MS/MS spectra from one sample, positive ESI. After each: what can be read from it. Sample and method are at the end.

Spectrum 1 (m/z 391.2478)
LOW (below 5%):
81.0702 [C6H9+], 181.1217 [C11H17O2+], 209.1171 [C12H17O3+], 221.1172 [C13H17O3+], 317.1749 [C19H25O4+ loss of C4H10O]
MID (5-30%):
69.0703 [C5H9+], 191.1064 [C12H15O2+], 207.1013 [C12H15O3+], 261.1486 [C16H21O3+], 276.1720 [C17H24O3+•], 289.1801 [C18H25O3+], 391.2438 [precursor]
HIGH (above 30% of base peak):
57.0704 [C4H9+], 127.0753 [C7H11O2+], 193.1221 [C12H17O2+], 265.1798 [C16H25O3+], 277.1799 [C17H25O3+]
Interpretation: Likely formula C23H34O5 ([M+H]+, ion C23H35O5+). Confidence 0.86. RT = 7.4 min

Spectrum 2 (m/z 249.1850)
LOW (below 5%):
79.0542 [C6H7+], 147.1165 [C11H15+]
MID (5-30%):
81.0702 [C6H9+], 95.0853 [C7H11+], 107.0490 [C7H7O+], 109.0648 [C7H9O+], 109.1011 [C8H13+], 119.0491 [C8H7O+], 121.1012 [C9H13+], 135.0801 [C9H11O+], 157.1015, 175.1121 [C12H15O+ loss of C4H10O], 231.1747 [C16H23O+ loss of H2O]
HIGH (above 30% of base peak):
57.0704 [C4H9+], 137.0597 [C8H9O2+], 193.1223 [C12H17O2+ loss of C4H8], 249.1852 [precursor]
Interpretation: The ion is C16H25O2+. Confidence 1.00. RT = 7.4 min

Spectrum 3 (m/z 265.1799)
LOW (below 5%):
83.0856 [C6H11+], 135.1169 [C10H15+], 153.0544 [C8H9O3+], 209.1169 [C12H17O3+ loss of C4H8], 247.1696 [C16H23O2+ loss of H2O]
MID (5-30%):
181.1222 [C11H17O2+ loss of C5H8O], 191.1068 [C12H15O2+ loss of C4H10O], 208.1095 [C12H16O3+•]
HIGH (above 30% of base peak):
57.0704 [C4H9+], 265.1800 [precursor]
Interpretation: The ion is C16H25O3+. Confidence 1.00. RT = 7.4 min

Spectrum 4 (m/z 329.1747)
LOW (below 5%):
129.8639, 143.1890, 185.0963 [C13H13O+], 199.1113 [C14H15O+], 259.1318
MID (5-30%):
161.0964 [C11H13O+], 213.0901 [C14H13O2+], 217.1221 [C14H17O2+], 227.1060 [C15H15O2+], 231.1017 [C14H15O3+ loss of C6H10O], 245.1175 [C15H17O3+ loss of C5H8O], 255.1014 [C16H15O3+ loss of C4H10O], 257.1176 [C16H17O3+ loss of C4H8O], 301.1806 [C19H25O3+ loss of CO], 311.1633 [C20H23O3+ loss of H2O]
HIGH (above 30% of base peak):
57.0704 [C4H9+], 273.1121 [C16H17O4+ loss of C4H8], 329.1739 [precursor]
Interpretation: The ion is C20H25O4+. Confidence 1.00. RT = 7.5 min

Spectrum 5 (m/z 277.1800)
MID (5-30%):
221.1174 [C13H17O3+ loss of C4H8], 259.1697 [C17H23O2+ loss of H2O]
HIGH (above 30% of base peak):
57.0704 [C4H9+], 193.1223 [C12H17O2+ loss of C5H8O], 277.1798 [precursor]
Interpretation: The ion is C17H25O3+. Confidence 1.00. RT = 7.5 min

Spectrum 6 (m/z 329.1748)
LOW (below 5%):
171.1173 [C13H15+], 175.1106, 187.0757 [C12H11O2+], 246.1046
MID (5-30%):
135.0443 [C8H7O2+], 189.1274 [C13H17O+], 199.1114 [C14H15O+], 217.1227 [C14H17O2+], 227.1058 [C15H15O2+], 231.1023 [C14H15O3+ loss of C6H10O], 233.1546 [C15H21O2+ loss of C5H4O2], 245.1167 [C15H17O3+ loss of C5H8O], 255.1020 [C16H15O3+ loss of C4H10O], 283.1691 [C19H23O2+ loss of CH2O2], 301.1799 [C19H25O3+ loss of CO]
HIGH (above 30% of base peak):
57.0704 [C4H9+], 273.1120 [C16H17O4+ loss of C4H8], 329.1741 [precursor]
Interpretation: The ion is C20H25O4+. Confidence 1.00. RT = 8.0 min

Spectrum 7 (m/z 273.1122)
MID (5-30%):
57.0703 [C4H9+], 58.9365, 105.0700 [C8H9+], 133.1014 [C10H13+], 135.0437 [C8H7O2+], 147.1168, 151.0746 [C9H11O2+], 159.0800 [C11H11O+], 161.0604 [C10H9O2+], 171.1166 [C13H15+], 175.1124 [C12H15O+ loss of C4H2O3], 189.1272 [C13H17O+ loss of C3O3], 199.1109 [C14H15O+ loss of C2H2O3], 227.1060 [C15H15O2+ loss of CH2O2], 255.1025 [C16H15O3+ loss of H2O]
HIGH (above 30% of base peak):
217.1223 [C14H17O2+ loss of C2O2], 245.1178 [C15H17O3+ loss of CO], 273.1133 [precursor]
Interpretation: The ion is C16H17O4+. Confidence 1.00. RT = 8.0 min

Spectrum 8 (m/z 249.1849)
LOW (below 5%):
81.0700 [C6H9+]
MID (5-30%):
57.0704 [C4H9+], 109.0648 [C7H9O+]
HIGH (above 30% of base peak):
137.0597 [C8H9O2+], 193.1222 [C12H17O2+ loss of C4H8]
Interpretation: The ion is C16H25O2+. Confidence 1.00. RT = 8.0 min

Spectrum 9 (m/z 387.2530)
LOW (below 5%):
119.0491 [C8H7O+]
MID (5-30%):
191.1062 [C12H15O2+], 201.1277 [C14H17O+], 229.1224 [C15H17O2+], 257.1172 [C16H17O3+], 285.1853 [C19H25O2+], 303.1956 [C19H27O3+ loss of C5H8O], 313.1797 [C20H25O3+ loss of C4H10O], 331.1913 [C20H27O4+ loss of C4H8], 369.2438 [C24H33O3+ loss of H2O]
HIGH (above 30% of base peak):
57.0704 [C4H9+], 247.1329 [C15H19O3+], 387.2522 [precursor]
Interpretation: The ion is C24H35O4+. Confidence 1.00. RT = 8.1 min

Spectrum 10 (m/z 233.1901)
LOW (below 5%):
51.9667, 52.9107, 57.0703 [C4H9+], 64.0253, 149.0970 [C10H13O+ loss of C6H12], 175.8860
MID (5-30%):
217.1587 [C15H21O+ loss of CH4]
HIGH (above 30% of base peak):
233.1900 [precursor]
Interpretation: The ion is C16H25O+. Confidence 0.95. RT = 8.2 min

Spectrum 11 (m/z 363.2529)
MID (5-30%):
90.9767, 127.0753 [C7H11O2+], 151.1118 [C10H15O+], 179.1066 [C11H15O2+], 235.1688 [C15H23O2+], 279.1954 [C17H27O3+ loss of C5H8O], 345.2426 [C22H33O3+ loss of H2O], 363.2529 [precursor]
HIGH (above 30% of base peak):
57.0704 [C4H9+]
Interpretation: The ion is C22H35O4+. Confidence 1.00. RT = 8.2 min

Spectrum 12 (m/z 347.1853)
MID (5-30%):
109.0648 [C7H9O+], 135.0439 [C8H7O2+], 161.0600 [C10H9O2+], 171.1168 [C13H15+], 189.1271 [C13H17O+], 199.1116 [C14H15O+], 201.1275 [C14H17O+], 217.1225 [C14H17O2+], 227.1068 [C15H15O2+], 243.1381 [C16H19O2+], 255.1015, 263.1277 [C15H19O4+ loss of C5H8O], 291.1226 [C16H19O5+ loss of C4H8], 301.1797 [C19H25O3+ loss of CH2O2], 347.1849 [precursor]
HIGH (above 30% of base peak):
57.0704 [C4H9+], 245.1173 [C15H17O3+], 273.1121 [C16H17O4+ loss of C4H10O]
Interpretation: The ion is C20H27O5+. Confidence 1.00. RT = 8.3 min

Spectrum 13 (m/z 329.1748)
MID (5-30%):
145.1012 [C11H13+], 171.1164 [C13H15+], 173.0963 [C12H13O+], 175.1111 [C12H15O+], 217.1228 [C14H17O2+], 225.1271 [C16H17O+], 243.1379 [C16H19O2+ loss of C4H6O2], 255.1019 [C16H15O3+ loss of C4H10O], 255.1747 [C18H23O+ loss of C2H2O3], 273.1122 [C16H17O4+ loss of C4H8], 285.1853 [C19H25O2+ loss of CO2]
HIGH (above 30% of base peak):
57.0704 [C4H9+], 227.1068 [C15H15O2+], 245.1171 [C15H17O3+ loss of C5H8O], 283.1692 [C19H23O2+ loss of CH2O2], 301.1800 [C19H25O3+ loss of CO], 311.1633 [C20H23O3+ loss of H2O], 329.1746 [precursor]
Interpretation: The ion is C20H25O4+. Confidence 1.00. RT = 8.4 min

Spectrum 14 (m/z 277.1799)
MID (5-30%):
79.0544 [C6H7+], 107.0492 [C7H7O+], 145.1012 [C11H13+], 161.0956 [C11H13O+], 163.1118 [C11H15O+], 179.1066 [C11H15O2+ loss of C6H10O], 191.1063 [C12H15O2+ loss of C5H10O]
HIGH (above 30% of base peak):
57.0704 [C4H9+], 135.0441 [C8H7O2+], 221.1172 [C13H17O3+ loss of C4H8], 277.1797 [precursor]
Interpretation: The ion is C17H25O3+. Confidence 0.99. RT = 8.4 min.
Candidates for C17H24O3 [M+H]+, with the chance of each: CC(C)(C)c1cc(CC(=O)C=O)cc(C(C)(C)C)c1O (in silico) (0.08) | 1-(3,5-ditert-butyl-4-hydroxyphenyl)propane-1,2-dione, CC(=O)C(=O)c1cc(C(C)(C)C)c(O)c(C(C)(C)C)c1 (0.07) | CC(C)(C)c1cc(C2OC=CO2)cc(C(C)(C)C)c1O (in silico) (0.04) | (2,6-ditert-butyl-4-formylphenyl) acetate, CC(=O)Oc1c(C(C)(C)C)cc(C=O)cc1C(C)(C)C (0.03) | something else (0.78)

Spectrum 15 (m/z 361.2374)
LOW (below 5%):
203.1077 [C13H15O2+], 259.1693 [C17H23O2+], 275.1629, 338.0692
MID (5-30%):
89.0596, 205.1232 [C13H17O2+], 247.1326 [C15H19O3+], 277.1789 [C17H25O3+ loss of C5H8O], 287.1641 [C18H23O3+ loss of C4H10O], 305.1751 [C18H25O4+ loss of C4H8], 343.2282, 361.2378 [precursor]
HIGH (above 30% of base peak):
57.0704 [C4H9+], 303.1957 [C19H27O3+ loss of C3H6O]
Interpretation: The ion is C22H33O4+. Confidence 0.99. RT = 8.4 min

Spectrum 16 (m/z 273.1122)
MID (5-30%):
107.0489 [C7H7O+], 109.0646 [C7H9O+], 133.0653 [C9H9O+], 135.0440 [C8H7O2+], 156.0932 [C12H12+•], 161.0598 [C10H9O2+], 171.1169 [C13H15+], 173.0967 [C12H13O+], 183.1163 [C14H15+ loss of C2H2O4], 189.1273 [C13H17O+ loss of C3O3], 217.0866 [C13H13O3+ loss of C3H4O], 227.1067 [C15H15O2+ loss of CH2O2], 243.1011 [C15H15O3+ loss of CH2O]
HIGH (above 30% of base peak):
57.0704 [C4H9+], 199.1116 [C14H15O+ loss of C2H2O3], 217.1221 [C14H17O2+ loss of C2O2], 245.1173 [C15H17O3+ loss of CO], 273.1138 [precursor]
Interpretation: The ion is C16H17O4+. Confidence 1.00. RT = 8.4 min

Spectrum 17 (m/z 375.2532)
LOW (below 5%):
193.1221 [C12H17O2+]
MID (5-30%):
127.0753 [C7H11O2+], 217.1223 [C14H17O2+], 235.1330 [C14H19O3+], 290.1877 [C18H26O3+•], 291.1953 [C18H27O3+ loss of C5H8O], 319.1905 [C19H27O4+ loss of C4H8], 375.2531 [precursor]
HIGH (above 30% of base peak):
57.0704 [C4H9+]
Interpretation: The ion is C23H35O4+. Confidence 0.99. RT = 8.4 min

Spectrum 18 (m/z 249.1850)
LOW (below 5%):
107.0492 [C7H7O+]
MID (5-30%):
109.0648 [C7H9O+], 119.0493 [C8H7O+], 151.1127 [C10H15O+ loss of C6H10O], 157.1010, 175.1119 [C12H15O+ loss of C4H10O]
HIGH (above 30% of base peak):
57.0704 [C4H9+], 137.0597 [C8H9O2+], 193.1223 [C12H17O2+ loss of C4H8], 249.1850 [precursor]
Interpretation: The ion is C16H25O2+. Confidence 1.00. RT = 8.4 min

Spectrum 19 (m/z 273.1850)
LOW (below 5%):
65.9846, 71.9232, 75.0125, 85.0647 [C5H9O+], 133.0645 [C9H9O+], 157.1017 [C12H13+], 171.0819, 171.1166 [C13H15+], 175.1124 [C12H15O+ loss of C6H10O], 189.1269 [C13H17O+ loss of C5H8O], 245.1158
MID (5-30%):
57.0704 [C4H9+], 199.1114 [C14H15O+ loss of C4H10O], 217.1224 [C14H17O2+ loss of C4H8]
HIGH (above 30% of base peak):
273.1850 [precursor]
Interpretation: The ion is C18H25O2+. Confidence 1.00. RT = 8.4 min

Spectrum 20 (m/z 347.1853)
MID (5-30%):
57.0703 [C4H9+], 141.0182 [C6H5O4+], 231.1015 [C14H15O3+], 287.1636 [C18H23O3+ loss of C2H4O2], 347.1849 [precursor]
HIGH (above 30% of base peak):
315.1591 [C19H23O4+ loss of CH4O]
Interpretation: The ion is C20H27O5+. Confidence 0.98. RT = 8.8 min

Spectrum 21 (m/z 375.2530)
MID (5-30%):
91.8650, 127.0752 [C7H11O2+], 137.0593 [C8H9O2+], 189.1275 [C13H17O+], 235.1329 [C14H19O3+], 290.1886 [C18H26O3+•], 291.1947 [C18H27O3+ loss of C5H8O], 375.2513 [precursor]
HIGH (above 30% of base peak):
57.0703 [C4H9+]
Interpretation: The ion is C23H35O4+. Confidence 0.99. RT = 8.9 min

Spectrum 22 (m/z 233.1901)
LOW (below 5%):
57.0704 [C4H9+], 123.8718, 161.0979, 174.8221, 191.7868
MID (5-30%):
217.1589 [C15H21O+ loss of CH4]
HIGH (above 30% of base peak):
233.1900 [precursor]
Interpretation: Likely formula C16H24O ([M+H]+, ion C16H25O+). Confidence 0.90. RT = 9.0 min.
Candidates for C16H24O [M+H]+, with the chance of each: 1-(3,5-ditert-butylphenyl)ethanone, CC(=O)c1cc(C(C)(C)C)cc(C(C)(C)C)c1 (0.08) | 2,6-ditert-butyl-4-ethenylphenol, C=Cc1cc(C(C)(C)C)c(O)c(C(C)(C)C)c1 (0.08) | something else (0.84)

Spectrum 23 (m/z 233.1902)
LOW (below 5%):
57.0704 [C4H9+], 161.0956 [C11H13O+ loss of C5H12], 177.1275 [C12H17O+ loss of C4H8], 217.1235
MID (5-30%):
217.1587 [C15H21O+ loss of CH4]
HIGH (above 30% of base peak):
233.1901 [precursor]
Interpretation: The ion is C16H25O+. Confidence 0.99. RT = 9.3 min

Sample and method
Source given for the study: environmental samples
Acquired on: Q Exactive
Method: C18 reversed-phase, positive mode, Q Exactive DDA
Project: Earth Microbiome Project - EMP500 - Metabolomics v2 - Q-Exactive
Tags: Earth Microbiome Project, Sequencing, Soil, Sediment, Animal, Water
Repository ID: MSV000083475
